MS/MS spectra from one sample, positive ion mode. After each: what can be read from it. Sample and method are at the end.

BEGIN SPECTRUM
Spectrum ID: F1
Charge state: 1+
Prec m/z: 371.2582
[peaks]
(371.2589;100) = precursor,
(353.2479;83) = C24H33O2+,
(95.0861;21) = C7H11+,
(335.2376;20) = C24H31O+,
(175.1119;20) = C12H15O+,
(159.1166;17) = C12H15+,
(211.1484;13) = C16H19+,
(123.0805;13) = C8H11O+,
(157.1018;12) = C12H13+,
(197.1323;11) = C15H17+
END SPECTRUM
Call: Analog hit: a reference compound | CC(CCC(=O)O)C1CCC2C3C(=O)CC4CC(=O)CCC4(C)C3CCC12C | [M+H]+ | delta -18.0106 | -H2O. Ion formula C24H35O3+. Treat the relationship as a lead only. It comes off at 220 s.

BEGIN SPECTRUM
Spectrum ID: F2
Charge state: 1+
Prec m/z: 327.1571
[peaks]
(137.0599;100) = C8H9O2+,
(163.0755;95) = C10H11O2+,
(202.0840;73),
(133.0652;55) = C9H9O+,
(131.0494;20) = C9H7O+,
(148.0735;20),
(151.0762;16) = C9H11O2+,
(295.1324;16) = C19H19O3+,
(135.0808;13) = C9H11O+,
(145.0649;10) = C10H9O+
END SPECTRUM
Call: Ion formula C20H23O4+; adduct and structure open. (p = 1.00). It comes off at 214 s.
Structure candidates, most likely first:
- 0.30 Secoisolariciresinol, COc1cc(CC(CO)C(CO)Cc2ccc(O)c(OC)c2)ccc1O as [M+H-2H2O]+
- 0.03 COc1ccc2c(c1)CC(C1COc3ccc(OC)cc3C1)CO2 as [M+H]+
- 0.67 something else

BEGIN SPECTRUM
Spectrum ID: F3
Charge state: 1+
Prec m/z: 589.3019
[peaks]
(464.2180;100) = C26H30N3O5+,
(465.2262;89),
(589.3060;43) = precursor,
(450.2031;34) = C25H28N3O5+,
(406.2126;21) = C24H28N3O3+,
(390.1814;16) = C23H24N3O3+,
(343.1286;15) = C18H19N2O5+,
(466.2338;15) = C26H32N3O5+,
(299.1402;14) = C17H19N2O3+,
(180.1018;13) = C10H14NO2+
END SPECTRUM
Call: Ion C33H41N4O6+, likely [M+H]+ of C33H40N4O6; structure open. Class: Tetrapyrroles and derivatives. (p = 0.94). It comes off at 223 s.
Structure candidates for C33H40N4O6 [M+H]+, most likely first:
- 0.14 CCC1=C(C)C(=CC2=NC(=Cc3[nH]c(CC4NC(=O)C(C)=C4CC)c(C)c3CCC(=O)O)C(CCC(=O)O)=C2C)NC1=O (in silico)
- 0.86 something else

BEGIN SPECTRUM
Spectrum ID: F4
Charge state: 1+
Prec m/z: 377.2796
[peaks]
(359.2695;100) = C22H35N2O2+,
(72.0815;55) = C4H10N+,
(377.2798;41) = precursor,
(342.2430;39) = C22H32NO2+,
(121.1013;17) = C9H13+,
(243.1743;14) = C17H23O+,
(271.1685;12),
(225.1638;12),
(253.1591;12),
(93.0704;12) = C7H9+
END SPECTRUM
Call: Ion C22H37N2O3+, likely [M+H]+ of C22H36N2O3; structure open. (p = 0.93). It comes off at 223 s.

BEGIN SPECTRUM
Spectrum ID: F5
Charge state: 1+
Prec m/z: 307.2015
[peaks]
(182.1176;100) = C10H16NO2+,
(122.0967;37) = C8H12N+,
(247.1805;19) = C15H23N2O+,
(164.1071;11) = C10H14NO+,
(307.2015;9) = precursor,
(126.0915;8) = C7H12NO+,
(83.0861;5) = C6H11+,
(55.0551;2),
(289.1910;2)
END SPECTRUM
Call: Ion formula probably C17H27N2O3+. (p = 0.51). It comes off at 217 s.

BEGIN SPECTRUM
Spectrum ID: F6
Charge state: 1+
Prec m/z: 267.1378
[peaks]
(107.0496;100) = C7H7O+,
(133.0650;32) = C9H9O+,
(267.1386;30) = precursor,
(147.0806;18) = C10H11O+,
(159.0804;15) = C11H11O+,
(121.0651;7) = C8H9O+,
(173.0963;7) = C12H13O+,
(161.0964;3),
(135.0807;3),
(145.0649;2)
END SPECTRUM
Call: Ion formula C18H19O2+; adduct and structure open. (p = 1.00). It comes off at 198 s.

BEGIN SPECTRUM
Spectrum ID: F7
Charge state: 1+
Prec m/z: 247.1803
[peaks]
(122.0968;100) = C8H12N+,
(247.1810;42) = precursor,
(126.0917;15) = C7H12NO+,
(83.0862;11) = C6H11+,
(124.0872;6),
(121.0890;4),
(55.0551;4) = C4H7+,
(107.0734;2)
END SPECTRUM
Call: Ion formula C15H23N2O+; adduct and structure open. (p = 0.98). It comes off at 217 s.

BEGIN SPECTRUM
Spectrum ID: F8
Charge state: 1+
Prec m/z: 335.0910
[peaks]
(335.0918;100) = precursor,
(305.0810;90) = C19H13O4+,
(210.1126;89),
(277.0862;57) = C18H13O3+,
(247.0755;37) = C17H11O2+,
(166.0865;24),
(275.0707;19) = C18H11O3+,
(219.0810;19) = C16H11O+,
(185.0598;17) = C12H9O2+,
(282.0526;12) = C16H10O5+•
END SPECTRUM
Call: Ion formula C20H15O5+; adduct and structure open. (p = 0.99). It comes off at 196 s.
Structure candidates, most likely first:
- 0.18 4-Hydroxysesamin, OC1OC(c2ccc3c(c2)OCO3)C2COC(c3ccc4c(c3)OCO4)C12 as [M+H-2H2O]+
- 0.06 c1cc2c(cc1C1OCC3=C1COC3c1ccc3c(c1)OCO3)OCO2 as [M+H-H2O]+
- 0.04 OC1OCC(=Cc2ccc3c(c2)OCO3)C1=Cc1ccc2c(c1)OCO2 as [M+H-H2O]+ (in silico)
- 0.72 something else

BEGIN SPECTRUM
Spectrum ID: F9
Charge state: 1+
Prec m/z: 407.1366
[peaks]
(286.0268;100),
(318.0530;46) = C16H13ClNO4+,
(407.1370;16) = precursor,
(346.0844;16) = C18H17ClNO4+,
(258.0316;10),
(364.0947;9) = C18H19ClNO5+,
(390.1092;2),
(126.0919;2),
(314.0574;2),
(362.0803;2)
END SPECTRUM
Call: Amlodipine metabolite M9, C20H23ClN2O5, [M+H]+, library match (level 2). SMILES CCOC(=O)c1c(COCCN)nc(C)c(C(=O)OC)c1-c1ccccc1Cl. It comes off at 208 s.

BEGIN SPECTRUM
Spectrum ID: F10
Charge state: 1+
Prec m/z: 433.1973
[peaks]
(266.1024;100) = C13H16NO5+,
(294.0971;59) = C14H16NO6+,
(166.0864;57) = C9H12NO2+,
(180.1017;35) = C10H14NO2+,
(433.1949;32) = precursor,
(126.0919;30) = C7H12NO+,
(248.0922;28) = C13H14NO4+,
(127.0393;26) = C6H7O3+,
(308.1110;25),
(290.1024;24) = C15H16NO5+
END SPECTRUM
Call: Ion formula C22H29N2O7+; adduct and structure open. (p = 0.98). It comes off at 210 s.

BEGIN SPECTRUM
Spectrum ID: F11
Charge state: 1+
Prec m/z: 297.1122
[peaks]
(149.0600;100) = C9H9O2+,
(297.1127;27) = precursor,
(133.0651;17) = C9H9O+,
(107.0496;16) = C7H7O+,
(123.0444;15) = C7H7O2+,
(121.0651;10) = C8H9O+,
(261.0911;9) = C18H13O2+,
(251.1070;8) = C17H15O2+,
(279.1020;8) = C18H15O3+,
(161.0593;5) = C10H9O2+
END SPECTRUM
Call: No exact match. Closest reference: Enterolactone, O=C1OCC(Cc2cccc(O)c2)C1Cc1cccc(O)c1 ([M+H-H2O]+ 281.1172), shifted by +15.9949 (+O). That gives C18H17O4+. The link is tentative. It comes off at 191 s.

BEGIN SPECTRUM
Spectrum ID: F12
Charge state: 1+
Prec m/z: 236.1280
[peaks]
(236.1285;100) = precursor,
(134.0968;61) = C9H12N+,
(176.1065;36) = C11H14NO+,
(194.1182;20) = C11H16NO2+,
(138.0633;19),
(91.9221;14),
(218.1184;13) = C13H16NO2+,
(137.0601;11) = C8H9O2+,
(158.0960;9) = C11H12N+,
(99.0640;6)
END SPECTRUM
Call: Ion formula C13H18NO3+; adduct and structure open. Another ion of the same compound would help confirm this. (p = 0.98). It comes off at 214 s.

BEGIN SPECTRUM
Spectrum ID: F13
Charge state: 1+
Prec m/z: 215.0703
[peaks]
(185.0600;100) = C12H9O2+,
(157.0650;66) = C11H9O+,
(215.0695;66) = precursor,
(129.0701;42) = C10H9+,
(187.0758;33) = C12H11O2+,
(186.0676;21) = C12H10O2+•,
(70.0658;19),
(197.0598;16) = C13H9O2+,
(169.0766;11),
(173.0596;9) = C11H9O2+
END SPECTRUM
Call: Formula only (level 4): ion C13H11O3+; adduct uncertain. It comes off at 197 s.

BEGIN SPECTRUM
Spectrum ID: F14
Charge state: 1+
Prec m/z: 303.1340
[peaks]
(180.1021;100) = C10H14NO2+,
(257.1285;83) = C15H17N2O2+,
(285.1234;56) = C16H17N2O3+,
(124.0760;24) = C7H10NO+,
(229.1338;15) = C14H17N2O+,
(303.1341;14) = precursor,
(243.1130;14) = C14H15N2O2+,
(138.0914;5) = C8H12NO+,
(212.1069;4),
(259.1430;3)
END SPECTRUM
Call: Ion C16H19N2O4+, likely [M+H]+ of C16H18N2O4; structure open. (p = 0.93). It comes off at 193 s.
Structure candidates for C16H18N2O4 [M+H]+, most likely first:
- 0.17 C=CC1=C(C)C(=CC2=C(C)C(CCC(=O)O)C(=O)N2)NC1=O
- 0.83 something else

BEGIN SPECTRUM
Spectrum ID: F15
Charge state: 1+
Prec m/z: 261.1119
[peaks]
(149.0599;100) = C9H9O2+,
(105.0704;23) = C8H9+,
(131.0493;15) = C9H7O+,
(261.1119;14) = precursor,
(132.0572;12) = C9H8O+•,
(121.0651;8) = C8H9O+,
(243.1018;7) = C15H15O3+,
(145.0650;5) = C10H9O+,
(113.0602;4),
(87.0447;2)
END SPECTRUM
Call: Ion formula C15H17O4+; adduct and structure open. Class: Prenol lipids. (p = 1.00). It comes off at 206 s.

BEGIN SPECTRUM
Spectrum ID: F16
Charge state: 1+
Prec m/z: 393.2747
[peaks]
(70.0658;100) = C4H8N+,
(375.2638;67) = C22H35N2O3+,
(87.0923;45) = C4H11N2+,
(357.2534;43) = C22H33N2O2+,
(393.2761;32) = precursor,
(328.2262;20),
(88.0764;16) = C4H10NO+,
(121.1015;11) = C9H13+,
(126.0916;11) = C7H12NO+,
(93.0704;11) = C7H9+
END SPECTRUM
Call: Ion C22H37N2O4+, likely [M+H]+ of C22H36N2O4; structure open. (p = 0.82). It comes off at 218 s.

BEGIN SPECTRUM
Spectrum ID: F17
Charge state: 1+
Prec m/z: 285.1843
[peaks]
(285.1855;100) = precursor,
(239.1795;38) = C18H23+,
(211.1481;28) = C16H19+,
(155.0857;15) = C12H11+,
(213.1638;9) = C16H21+,
(183.1169;8) = C14H15+,
(81.0706;6) = C6H9+,
(157.1014;5) = C12H13+,
(197.1329;5) = C15H17+,
(147.1171;5) = C11H15+
END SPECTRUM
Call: Ion formula C19H25O2+; adduct and structure open. (p = 1.00). It comes off at 208 s.

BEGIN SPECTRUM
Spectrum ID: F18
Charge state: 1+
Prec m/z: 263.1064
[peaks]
(263.1068;100) = precursor,
(245.0963;49) = C18H13O+,
(235.1116;13) = C17H15O+,
(248.0831;11) = C17H12O2+•,
(217.1014;10) = C17H13+,
(135.0440;8) = C8H7O2+,
(233.0964;5) = C17H13O+,
(119.0497;5) = C8H7O+,
(169.0647;4) = C12H9O+,
(207.0806;4) = C15H11O+
END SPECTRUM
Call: Ion formula C18H15O2+; adduct and structure open. (p = 1.00). It comes off at 224 s.

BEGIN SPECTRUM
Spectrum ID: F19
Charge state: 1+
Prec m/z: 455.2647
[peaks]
(330.1816;100) = C18H24N3O3+,
(455.2685;26) = precursor,
(271.1447;20) = C16H19N2O2+,
(288.1713;15) = C16H22N3O2+,
(86.0972;14) = C5H12N+,
(165.1027;12) = C9H13N2O+,
(126.0917;10) = C7H12NO+,
(163.0874;10) = C9H11N2O+,
(83.0863;10) = C6H11+,
(91.9213;8)
END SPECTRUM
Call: Ion formula C25H35N4O4+; adduct and structure open. (p = 0.91). It comes off at 195 s.

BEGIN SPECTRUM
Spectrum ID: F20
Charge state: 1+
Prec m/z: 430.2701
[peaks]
(180.1021;100) = C10H14NO2+,
(305.1855;22) = C17H25N2O3+,
(168.1021;19) = C9H14NO2+,
(126.0912;13) = C7H12NO+,
(166.0868;9) = C9H12NO2+,
(83.0863;9) = C6H11+,
(430.2669;8) = precursor,
(245.1659;8) = C15H21N2O+,
(138.0915;7) = C8H12NO+,
(293.1866;7) = C16H25N2O3+
END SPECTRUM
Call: Ion formula C24H36N3O4+; adduct and structure open. (p = 0.96). It comes off at 221 s.

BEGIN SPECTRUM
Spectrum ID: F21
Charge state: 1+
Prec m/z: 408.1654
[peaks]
(355.1179;100) = C20H19O6+,
(313.1071;55) = C18H17O5+,
(286.0266;30),
(304.0368;18),
(373.1287;15) = C20H21O7+,
(281.0822;8) = C17H13O4+,
(271.0966;5) = C16H15O4+,
(362.0405;5),
(258.0320;4),
(332.0682;4)
END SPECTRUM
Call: Ion C20H26NO8+, likely [M+NH4]+ of C20H22O8; structure open. (p = 0.95). It comes off at 193 s.
Structure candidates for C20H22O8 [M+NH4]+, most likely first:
- 0.34 COc1cc(CCC(=O)O)cc(-c2cc(CCC(=O)O)cc(OC)c2O)c1O
- 0.05 COc1ccc(-c2c(C(=O)O)cc(OC)c(OC)c2OC)c(CCC(=O)O)c1
- 0.61 something else

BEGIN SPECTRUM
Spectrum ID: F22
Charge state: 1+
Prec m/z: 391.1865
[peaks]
(220.0970;100) = C12H14NO3+,
(266.1026;85) = C13H16NO5+,
(178.0865;46) = C10H12NO2+,
(126.0915;43) = C7H12NO+,
(149.0233;39) = C8H5O3+,
(83.0862;27) = C6H11+,
(55.0551;11) = C4H7+,
(160.0756;10) = C10H10NO+,
(248.0918;9) = C13H14NO4+,
(355.1177;8)
END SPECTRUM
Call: Ion formula probably C20H27N2O6+. (p = 0.79). It comes off at 199 s.

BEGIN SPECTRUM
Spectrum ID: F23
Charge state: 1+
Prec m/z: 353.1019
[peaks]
(185.0599;100) = C12H9O2+,
(151.0391;59) = C8H7O3+,
(305.0809;28) = C19H13O4+,
(335.0916;26) = C20H15O5+,
(137.0235;26),
(293.0808;18) = C18H13O4+,
(277.0861;17) = C18H13O3+,
(186.0676;16),
(135.0443;14) = C8H7O2+,
(187.0756;13) = C12H11O2+
END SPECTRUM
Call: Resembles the [M+H-H2O]+ spectrum of Sesamin (c1cc2c(cc1C1OCC3C(c4ccc5c(c4)OCO5)OCC13)OCO2, m/z 337.1071); the precursor differs by +O. Ion formula C20H17O6+. Probably an extra oxygen (hydroxylated or oxidized form); the site is not known. The link is tentative. It comes off at 196 s.

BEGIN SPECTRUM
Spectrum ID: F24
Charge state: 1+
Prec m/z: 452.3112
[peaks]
(452.3123;100) = precursor,
(110.0717;46) = C5H8N3+,
(156.0769;23) = C6H10N3O2+,
(406.3065;17) = C23H40N3O3+,
(147.0441;10) = C9H7O2+,
(112.0874;5) = C5H10N3+,
(95.0611;5) = C5H7N2+,
(83.0863;4) = C6H11+,
(126.0917;4) = C7H12NO+,
(326.1577;3)
END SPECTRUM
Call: Ion C24H42N3O5+, likely [M+H]+ of C24H41N3O5; structure open. Class: Carboxylic acids and derivatives. (p = 0.91). It comes off at 210 s.
Structure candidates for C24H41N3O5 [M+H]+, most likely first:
- 0.12 O=C(O)CCCCCCCCCCCCCCCCC(=O)NC(Cc1cnc[nH]1)C(=O)O (in silico)
- 0.04 O=C(CCCCCCCC1OC1CCCCCCCCO)NC(Cc1cnc[nH]1)C(=O)O (in silico)
- 0.84 something else

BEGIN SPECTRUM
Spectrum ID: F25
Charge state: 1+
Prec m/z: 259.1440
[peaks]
(259.1444;100) = precursor,
(231.1494;76) = C14H19N2O+,
(136.1122;29) = C9H14N+,
(122.0602;8) = C7H8NO+,
(189.1023;7) = C11H13N2O+,
(214.1231;7) = C14H16NO+,
(124.0759;6) = C7H10NO+,
(203.1550;5) = C13H19N2+,
(231.1725;4),
(216.1414;4)
END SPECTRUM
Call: Ion C15H19N2O2+, likely [M+H]+ of C15H18N2O2; structure open. (p = 0.85). It comes off at 228 s.
Structure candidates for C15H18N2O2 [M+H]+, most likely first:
- 0.33 CCC1=C(C)C(=O)NC1=Cc1[nH]c(C=O)c(C)c1C
- 0.67 something else

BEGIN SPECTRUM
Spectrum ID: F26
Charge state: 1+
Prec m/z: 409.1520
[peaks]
(238.0631;100) = C12H13ClNO2+,
(206.0364;50) = C11H9ClNO+,
(294.0880;44),
(220.0526;33) = C12H11ClNO+,
(126.0916;24),
(170.0606;20) = C11H8NO+,
(360.0997;18) = C19H19ClNO4+,
(83.0861;16),
(248.0478;16) = C13H11ClNO2+,
(377.1274;12) = C19H22ClN2O4+
END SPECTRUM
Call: Formula C20H25ClN2O5, ion [M+H]+. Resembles amlodipine (c1cccc(C2C(C(=O)OC)=C(C)NC(COCCN)=C2C(=O)OCC)c1Cl) but not peak for peak; possibly an isomer. Compound class: Organoheterocyclic compounds / Pyridines and derivatives. It comes off at 224 s.

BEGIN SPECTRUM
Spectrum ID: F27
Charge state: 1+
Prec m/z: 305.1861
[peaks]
(180.1021;100) = C10H14NO2+,
(166.0865;20) = C9H12NO2+,
(138.0915;13) = C8H12NO+,
(245.1652;12) = C15H21N2O+,
(305.1862;9) = precursor,
(124.0759;7) = C7H10NO+,
(95.0861;5) = C7H11+,
(108.0813;5) = C7H10N+,
(126.0916;4) = C7H12NO+,
(168.1021;4) = C9H14NO2+
END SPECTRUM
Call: Ion formula C17H25N2O3+; adduct and structure open. (p = 0.98). It comes off at 192 s.

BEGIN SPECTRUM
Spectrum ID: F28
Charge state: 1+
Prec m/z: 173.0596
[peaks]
(173.0599;100) = precursor,
(115.0546;61) = C9H7+,
(143.0493;59) = C10H7O+,
(161.0598;6),
(117.0702;5) = C9H9+,
(170.0233;2),
(145.0648;2),
(161.0185;1)
END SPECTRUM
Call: Ion formula C11H9O2+; adduct and structure open. (p = 1.00). It comes off at 196 s.

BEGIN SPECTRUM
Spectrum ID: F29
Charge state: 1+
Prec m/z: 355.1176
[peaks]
(355.1181;100) = precursor,
(313.1071;72) = C18H17O5+,
(281.0813;21) = C17H13O4+,
(271.0966;20) = C16H15O4+,
(232.0944;10),
(309.1129;6) = C19H17O4+,
(124.0757;6),
(277.0869;5) = C18H13O3+,
(253.0865;5) = C16H13O3+,
(298.0832;5)
END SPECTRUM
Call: Ion formula C20H19O6+; adduct and structure open. (p = 1.00). It comes off at 193 s.

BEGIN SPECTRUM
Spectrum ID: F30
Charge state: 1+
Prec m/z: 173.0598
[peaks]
(173.0599;100) = precursor,
(143.0493;61) = C10H7O+,
(115.0546;60) = C9H7+,
(161.0599;6),
(117.0701;5) = C9H9+,
(145.0651;2),
(131.0855;2),
(149.9406;2),
(170.0835;1),
(122.0967;1)
END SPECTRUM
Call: Ion formula C11H9O2+; adduct and structure open. (p = 1.00). It comes off at 216 s.

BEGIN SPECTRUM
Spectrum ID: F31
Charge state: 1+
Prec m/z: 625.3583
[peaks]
(468.2497;100) = C26H34N3O5+,
(344.1732;99) = C19H24N2O4+•,
(593.3336;50) = C33H45N4O6+,
(301.1548;36) = C17H21N2O3+,
(343.1654;35) = C19H23N2O4+,
(329.1497;12) = C18H21N2O4+,
(285.1598;10) = C17H21N2O2+,
(180.1022;8) = C10H14NO2+,
(83.0862;7) = C6H11+,
(126.0916;7) = C7H12NO+
END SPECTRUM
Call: Ion C34H49N4O7+, likely [M+H]+ of C34H48N4O7; structure open. Class: Tetrapyrroles and derivatives. (p = 0.98). It comes off at 202 s.

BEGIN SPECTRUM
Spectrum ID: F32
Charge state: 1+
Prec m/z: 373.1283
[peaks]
(355.1180;100) = C20H19O6+,
(313.1072;86) = C18H17O5+,
(281.0810;19) = C17H13O4+,
(271.0967;15) = C16H15O4+,
(298.0834;4),
(253.0862;4) = C16H13O3+,
(373.1291;4) = precursor,
(283.0961;3),
(285.1121;3),
(295.0966;2)
END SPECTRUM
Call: Ion formula C20H21O7+; adduct and structure open. (p = 0.98). It comes off at 193 s.

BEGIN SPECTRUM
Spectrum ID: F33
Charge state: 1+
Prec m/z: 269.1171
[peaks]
(175.0755;100) = C11H11O2+,
(269.1172;75) = precursor,
(251.1068;47) = C17H15O2+,
(107.0494;10) = C7H7O+,
(121.0651;9) = C8H9O+,
(133.0649;4),
(162.0676;3),
(227.1066;3),
(147.0802;3),
(209.0963;3)
END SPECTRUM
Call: Ion formula C17H17O3+; adduct and structure open. (p = 1.00). It comes off at 217 s.

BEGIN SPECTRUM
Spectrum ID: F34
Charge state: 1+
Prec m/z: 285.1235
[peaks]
(285.1229;100) = precursor,
(243.1124;25) = C14H15N2O2+,
(257.1284;23) = C15H17N2O2+,
(175.0759;17) = C11H11O2+,
(126.0915;11) = C7H12NO+,
(267.1134;10) = C16H15N2O2+,
(167.0709;9) = C9H11O3+,
(213.0649;8),
(237.1617;8),
(197.1069;7) = C13H13N2+
END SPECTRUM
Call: Ion formula C16H17N2O3+; adduct and structure open. (p = 0.91). It comes off at 194 s.

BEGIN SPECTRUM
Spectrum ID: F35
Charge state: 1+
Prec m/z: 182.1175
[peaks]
(122.0968;100) = C8H12N+,
(182.1179;53) = precursor,
(164.0708;14),
(136.0759;13) = C8H10NO+,
(164.1071;11) = C10H14NO+,
(108.0813;3),
(55.0187;2),
(136.1121;2),
(110.0965;2),
(119.0859;1)
END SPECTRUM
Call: Ion formula C10H16NO2+; adduct and structure open. (p = 1.00). It comes off at 217 s.

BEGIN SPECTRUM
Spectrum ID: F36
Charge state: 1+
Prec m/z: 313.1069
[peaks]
(295.0968;100) = C18H15O4+,
(107.0497;69) = C7H7O+,
(149.0599;55) = C9H9O2+,
(277.0855;46) = C18H13O3+,
(267.1020;40) = C17H15O3+,
(163.0757;38) = C10H11O2+,
(249.0920;37) = C17H13O2+,
(133.0649;28) = C9H9O+,
(131.0495;25) = C9H7O+,
(123.0445;17) = C7H7O2+
END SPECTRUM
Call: Ion formula C18H17O5+; adduct and structure open. (p = 1.00). It comes off at 191 s.

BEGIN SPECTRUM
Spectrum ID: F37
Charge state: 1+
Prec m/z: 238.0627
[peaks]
(206.0368;100) = C11H9ClNO+,
(170.0601;69) = C11H8NO+,
(238.0630;41) = precursor,
(165.0103;31) = C9H6ClO+,
(178.0420;18) = C10H9ClN+,
(142.0653;16) = C10H8N+,
(202.0861;9) = C12H12NO2+,
(137.0154;9) = C8H6Cl+,
(143.0730;8),
(163.0308;3)
END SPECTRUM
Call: Ion C12H13ClNO2+, likely [M+H]+ of C12H12ClNO2; structure open. (p = 0.97). It comes off at 224 s.

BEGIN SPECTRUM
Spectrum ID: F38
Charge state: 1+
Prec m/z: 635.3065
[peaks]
(343.1295;100) = C18H19N2O5+,
(510.2240;97) = C27H32N3O7+,
(635.3040;22) = precursor,
(86.0974;11) = C5H12N+,
(180.1026;10) = C10H14NO2+,
(343.1657;10) = C19H23N2O4+,
(283.1077;9) = C16H15N2O3+,
(70.0657;9) = C4H8N+,
(55.0550;8) = C4H7+,
(116.0706;7) = C5H10NO2+
END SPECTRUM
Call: Ion C34H43N4O8+, likely [M+H]+ of C34H42N4O8; structure open. Class: Tetrapyrroles and derivatives. (p = 0.93). It comes off at 203 s.

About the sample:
Sample origin: Homo sapiens
Instrument: Q Exactive
Treatment: anti-inflammatory diet
Extract: methanol-water (1:1)
Time: visit T3
Material: feces
Clinical group: rheumatoid arthritis
Method: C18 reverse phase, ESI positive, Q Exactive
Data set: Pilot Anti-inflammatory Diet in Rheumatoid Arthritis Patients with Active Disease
